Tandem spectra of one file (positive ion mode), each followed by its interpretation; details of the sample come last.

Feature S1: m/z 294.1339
intense	248.1284 [C14H18NO3+ (CH2O2 lost)], 192.1019 [C11H14NO2+], 122.0602 [C7H8NO+]
moderate	294.1348 [C15H20NO5+ precursor], 277.1437, 266.1391 [C14H20NO4+ (CO lost)], 259.1339, 232.1335 [C14H18NO2+ (CH2O3 lost)], 231.1385, 230.1179 [C14H16NO2+ (CH2O2 + H2O lost)], 210.1122 [C11H16NO3+ (C4H4O2 lost)], 206.1178 [C12H16NO2+ (C3H4O3 lost)], 190.0862 [C11H12NO2+], 164.0707 [C9H10NO2+], 136.0759 [C8H10NO+], 124.0759 [C7H10NO+], 94.0653 [C6H8N+], 87.0442 [C4H7O2+]
Assignment: Ion formula C15H20NO5+; adduct and structure open. Retention 6.5 min.

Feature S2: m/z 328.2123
intense	311.1855 [C17H27O5+ (NH3 lost)], 311.1490, 293.1751 [C17H25O4+ (H2O + NH3 lost)], 293.1388, 279.1231, 265.1440 [C15H21O4+ (C2H9NO lost)], 261.1490 [C16H21O3+ (CH9NO2 lost)], 247.1333 [C15H19O3+ (C2H11NO2 lost)], 233.1178 [C14H17O3+ (C3H13NO2 lost)], 219.1380 [C14H19O2+], 209.1175 [C12H17O3+], 177.0913 [C11H13O2+], 125.0963 [C8H13O+]
moderate	275.1643 [C17H23O3+ (2 H2O + NH3 lost)], 275.1282, 251.1283 [C14H19O4+ (C3H11NO lost)], 205.0861, 155.1069 [C9H15O2+]
Assignment: Likely formula C17H26O5 ([M+NH4]+, ion C17H30NO5+). Retention 6.5 min.

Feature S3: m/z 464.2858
intense	432.2966, 236.1494 [C10H22NO5+], 209.1172 [C12H17O3+], 165.0913 [C10H13O2+], 133.0862 [C6H13O3+], 121.0650 [C8H9O+], 93.0701 [C7H9+], 89.0599 [C4H9O2+]
moderate	447.2552, 447.2005, 429.1879, 411.1740, 401.1989, 400.2698 [C21H38NO6+ (CH2O2 + H2O lost)], 383.1852, 177.1121 [C8H17O4+], 147.0806 [C10H11O+], 95.0494 [C6H7O+]
Assignment: Ion formula C22H42NO9+; adduct and structure open. Retention 6.7 min.

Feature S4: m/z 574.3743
intense	574.3747 [C33H52NO7+ precursor]
moderate	556.3644 [C33H50NO6+ (H2O lost)], 173.1175 [C9H17O3+], 133.0861, 122.0966 [C8H12N+], 115.0755 [C6H11O2+], 75.0444 [C3H7O2+]
faint	514.3538 [C31H48NO5+ (C2H4O2 lost)], 249.1701 [C12H25O5+], 191.1279 [C9H19O4+], 175.1333 [C9H19O3+], 143.1069 [C8H15O2+], 123.1044, 117.0912 [C6H13O2+], 113.0598 [C6H9O2+], 99.0806 [C6H11O+], 97.0650 [C6H9O+], 89.0599
Assignment: Ion formula probably C33H52NO7+. Retention 6.9 min.

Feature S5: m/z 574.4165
intense	249.1700 [C12H25O5+], 191.1279 [C9H19O4+], 182.1178 [C10H16NO2+], 173.1175 [C9H17O3+], 133.0861 [C6H13O3+], 122.0966, 117.0912 [C6H13O2+], 115.0755 [C6H11O2+], 113.0598 [C6H9O2+], 99.0806 [C6H11O+], 97.0650 [C6H9O+], 75.0444 [C3H7O2+]
moderate	307.2119 [C15H31O6+], 231.1591 [C12H23O4+], 184.0735 [C9H12O4+•], 175.1329 [C9H19O3+], 143.1070 [C8H15O2+], 89.0598 [C4H9O2+]
Assignment: Ion formula C27H60NO11+; adduct and structure open. Retention 6.9 min.

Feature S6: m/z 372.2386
intense	337.2012 [C19H29O5+ (H2O + NH3 lost)], 337.1639, 319.1906 [C19H27O4+ (2 H2O + NH3 lost)], 267.1594 [C15H23O4+], 245.1540 [C16H21O2+], 227.1436 [C16H19O+], 175.1118 [C12H15O+], 161.0963 [C11H13O+], 157.1012 [C12H13+], 147.1169 [C11H15+], 147.0806 [C10H11O+], 133.1012 [C10H13+], 131.0856 [C10H11+], 121.1013 [C9H13+], 119.0857 [C9H11+], 95.0492 [C6H7O+], 93.0700 [C7H9+], 91.0543 [C7H7+]
Assignment: Likely formula C19H30O6 ([M+NH4]+, ion C19H34NO6+). Retention 7.1 min.

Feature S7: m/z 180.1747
intense	180.1749 [C12H22N+ precursor]
moderate	163.1487 [C12H19+ (NH3 lost)], 121.1015 [C9H13+ (C3H9N lost)], 107.0856 [C8H11+ (C4H11N lost)], 95.0855 [C7H11+ (C5H11N lost)], 93.0699 [C7H9+ (C5H13N lost)], 81.0701 [C6H9+ (C6H13N lost)]
faint	162.1009, 135.1171 [C10H15+ (C2H7N lost)], 134.1050, 124.1120 [C8H14N+ (C4H8 lost)], 120.0887, 120.0808, 110.0967 [C7H12N+ (C5H10 lost)], 96.0809 [C6H10N+ (C6H12 lost)], 84.0809 [C5H10N+ (C7H12 lost)], 82.0652 [C5H8N+ (C7H14 lost)], 79.0545 [C6H7+]
Assignment: Ion formula C12H22N+; adduct and structure open. Retention 7.2 min.

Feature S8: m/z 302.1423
intense	285.1699, 267.1592, 177.1275 [C12H17O+], 159.1170 [C12H15+], 149.1327 [C11H17+], 135.1170 [C10H15+], 133.1013 [C10H13+], 126.0221 [C2H8NO3S+], 107.0856 [C8H11+], 93.0700 [C7H9+], 81.0701 [C6H9+]
moderate	249.1491, 217.1228 [C14H17O2+ (H7NO2S lost)], 189.1276 [C13H17O+], 135.0806 [C9H11O+], 121.1012 [C9H13+], 95.0857 [C7H11+], 79.0545 [C6H7+]
Assignment: Ion formula C14H24NO4S+; adduct and structure open. Retention 7.3 min.

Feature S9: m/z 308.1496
intense	308.1506 [C16H22NO5+ precursor], 291.1593, 273.1488, 259.1547, 248.1284 [C14H18NO3+ (C2H4O2 lost)], 229.1435, 192.1019 [C11H14NO2+], 164.0707 [C9H10NO2+], 122.0602 [C7H8NO+], 94.0653 [C6H8N+]
moderate	245.1547, 230.1174 [C14H16NO2+ (C2H6O3 lost)], 190.0860 [C11H12NO2+], 157.1225 [C9H17O2+], 136.0757 [C8H10NO+], 125.0962 [C8H13O+], 99.0805 [C6H11O+], 81.0702 [C6H9+]
Assignment: Ion formula C16H22NO5+; adduct and structure open. Retention 7.3 min.

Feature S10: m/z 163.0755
intense	163.0755 [C10H11O2+ precursor], 105.0336 [C7H5O+ (C3H6O lost)]
faint	145.1014, 135.1170, 135.0805, 121.1013, 121.0647, 117.0697, 107.0857, 107.0494, 105.0701, 95.0492, 93.0699, 91.0543, 79.0544
Assignment: Ion formula C10H11O2+; adduct and structure open. Retention 7.5 min.

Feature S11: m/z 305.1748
intense	305.1742 [C18H25O4+ precursor], 287.1643 [C18H23O3+ (H2O lost)], 259.1695 [C17H23O2+ (CH2O2 lost)], 247.1330 [C15H19O3+ (C3H6O lost)], 245.1537 [C16H21O2+ (C2H4O2 lost)], 205.1225 [C13H17O2+], 181.0861 [C10H13O3+], 177.1275 [C12H17O+], 163.0755, 159.1170, 135.0805 [C9H11O+]
moderate	269.1539 [C18H21O2+ (2 H2O lost)], 241.1589 [C17H21O+ (CH2O2 + H2O lost)], 229.1225 [C15H17O2+ (C3H8O2 lost)], 227.1433 [C16H19O+ (C2H6O3 lost)], 221.1174, 175.1118 [C12H15O+], 109.0649 [C7H9O+]
Assignment: Level 3: related to the [M+H-2H2O]+ ion of Dihydroartemisinin, CC1CCC2C(C)C(O)OC3OC4(C)CCC1C32OO4, with +C3H4O (+56.0262 Da). Ion formula C18H25O4+. Treat the relationship as a lead only. Retention 7.5 min.

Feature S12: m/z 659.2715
intense	225.1026 [C14H13N2O+], 132.0445 [C8H6NO+], 106.0653 [C7H8N+]
moderate	567.2238 [C32H31N4O6+ (C3H8O3 lost)], 493.1873, 475.1772, 317.1500 [C17H21N2O4+], 224.0919 [C11H14NO4+], 150.0552 [C8H8NO2+], 93.0548 [C3H9O3+]
faint	641.2549, 549.2153, 343.1286, 299.1390, 243.1134, 206.0808, 199.1228, 75.0443 [C3H7O2+]
Assignment: Likely formula C35H38N4O9 ([M+H]+, ion C35H39N4O9+). Likely class: Benzene and substituted derivatives. Retention 7.7 min.
Possible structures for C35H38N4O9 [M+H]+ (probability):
- 0.20 O=C(Nc1ccc(Cc2ccc(NC(=O)OCC(O)CO)cc2)cc1)Nc1ccc(Cc2ccc(NC(=O)OCC(O)CO)cc2)cc1 (in silico)
- 0.80 not listed

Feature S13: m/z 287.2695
intense	287.2697 [C16H35N2O2+ precursor], 226.2169 [C14H28NO+ (C2H7NO lost)]
moderate	270.2430 [C16H32NO2+ (NH3 lost)]
faint	269.1545, 245.1540, 88.0759
Assignment: Likely formula C16H34N2O2 ([M+H]+, ion C16H35N2O2+). Retention 7.9 min.
Possible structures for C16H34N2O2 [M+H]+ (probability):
- 0.23 N-[2-(2-hydroxyethylamino)ethyl]dodecanamide, CCCCCCCCCCCC(=O)NCCNCCO
- 0.77 not listed

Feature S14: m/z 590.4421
intense	590.4429 [C35H60NO6+ precursor], 554.4204 [C35H56NO4+ (2 H2O lost)], 274.2016 [C14H28NO4+], 200.1646 [C11H22NO2+], 95.0857 [C7H11+]
moderate	572.4295, 230.1756 [C12H24NO3+], 147.1170 [C11H15+], 133.1014 [C10H13+], 123.0804 [C8H11O+], 121.1013 [C9H13+], 119.0858 [C9H11+], 109.1014 [C8H13+], 107.0855 [C8H11+], 105.0700 [C8H9+], 95.0491 [C6H7O+], 93.0699 [C7H9+], 81.0702 [C6H9+]
Assignment: Ion formula C35H60NO6+; adduct and structure open. Retention 8.0 min.

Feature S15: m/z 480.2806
intense	99.0442 [C5H7O2+]
moderate	357.1926, 259.1544 [C13H23O5+], 215.1276 [C11H19O4+], 143.1068 [C8H15O2+], 99.0805 [C6H11O+], 89.0599 [C4H9O2+], 81.0701 [C6H9+]
faint	445.2209, 401.2178, 187.1332 [C10H19O3+], 133.1013, 119.0258, 109.1015, 107.0856, 95.0855, 87.0443 [C4H7O2+], 83.0857
Assignment: Likely formula C22H38O10 ([M+NH4]+, ion C22H42NO10+). Retention 8.1 min.

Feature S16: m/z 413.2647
intense	396.2389 [C21H34NO6+ (NH3 lost)], 378.2284 [C21H32NO5+ (H2O + NH3 lost)], 360.2177 [C21H30NO4+ (2 H2O + NH3 lost)], 179.1433 [C12H19O+], 165.0912 [C10H13O2+], 163.1119 [C11H15O+], 139.1119 [C9H15O+], 123.0805 [C8H11O+], 121.1013 [C9H13+], 107.0856 [C8H11+], 95.0856 [C7H11+], 95.0493 [C6H7O+], 83.0494 [C5H7O+]
moderate	285.1851 [C19H25O2+], 214.1443 [C11H20NO3+], 140.1070 [C8H14NO+], 137.0962 [C9H13O+], 93.0700 [C7H9+]
Assignment: Ion formula C21H37N2O6+; adduct and structure open. Retention 8.1 min.

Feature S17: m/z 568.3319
intense	133.0861 [C6H13O3+], 99.0442 [C5H7O2+], 89.0599 [C4H9O2+]
moderate	401.2158, 303.1816, 184.0731, 171.0807 [C12H11O+], 149.0961 [C10H13O+], 109.1015 [C8H13+], 109.0648 [C7H9O+], 107.0859 [C8H11+], 107.0491 [C7H7O+], 105.0702 [C8H9+], 99.0804 [C6H11O+], 95.0856 [C7H11+], 95.0491 [C6H7O+], 87.0443 [C4H7O2+], 81.0701 [C6H9+]
Assignment: Likely formula C26H46O12 ([M+NH4]+, ion C26H50NO12+). Likely class: Carboxylic acids and derivatives. Retention 8.1 min.

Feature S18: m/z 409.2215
intense	391.2129 [C22H31O6+ (H2O lost)], 373.2019 [C22H29O5+ (2 H2O lost)], 217.1229 [C14H17O2+], 213.1112, 195.1017 [C11H15O3+], 177.0913 [C11H13O2+], 169.0863 [C9H13O3+], 151.0755 [C9H11O2+], 149.0964 [C10H13O+], 147.0806 [C10H11O+], 131.0856 [C10H11+], 125.0600 [C7H9O2+], 123.0805 [C8H11O+], 121.0650 [C8H9O+], 107.0856 [C8H11+], 97.0649 [C6H9O+], 81.0700 [C6H9+], 79.0545 [C6H7+]
Assignment: Likely formula C22H32O7 ([M+H]+, ion C22H33O7+). Retention 8.3 min.

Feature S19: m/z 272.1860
intense	255.1594 [C14H23O4+ (NH3 lost)], 195.1382 [C12H19O2+ (C2H7NO2 lost)]
moderate	216.1104, 211.2061, 149.1329 [C11H17+], 139.0756 [C8H11O2+], 109.1014 [C8H13+]
faint	237.1490 [C14H21O3+ (H2O + NH3 lost)], 223.1328, 215.1067, 205.1230, 193.1590, 191.1435, 167.1432, 151.1483 [C11H19+], 137.0963 [C9H13O+], 135.1171, 95.0856
Assignment: Ion formula C14H26NO4+; adduct and structure open. Retention 8.4 min.

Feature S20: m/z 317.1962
intense	299.1643, 257.1273, 171.1380 [C10H19O2+], 161.0964 [C11H13O+], 153.1276 [C10H17O+], 147.0653 [C6H11O4+], 135.1169 [C10H15+], 129.0548 [C6H9O3+], 111.0442 [C6H7O2+], 107.0857 [C8H11+], 101.0599 [C5H9O2+], 95.0856 [C7H11+], 93.0700 [C7H9+], 83.0494 [C5H7O+]
moderate	271.1691, 163.0755 [C10H11O2+], 97.0650 [C6H9O+], 81.0701 [C6H9+]
Assignment: Likely formula C16H28O6 ([M+H]+, ion C16H29O6+). Retention 8.4 min.

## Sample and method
Source given for the study: Ocean Environmental Samples
Acquired on: Q Exactive
Method: Q Exactive
Study: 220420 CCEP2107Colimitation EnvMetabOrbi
Keywords: Ocean
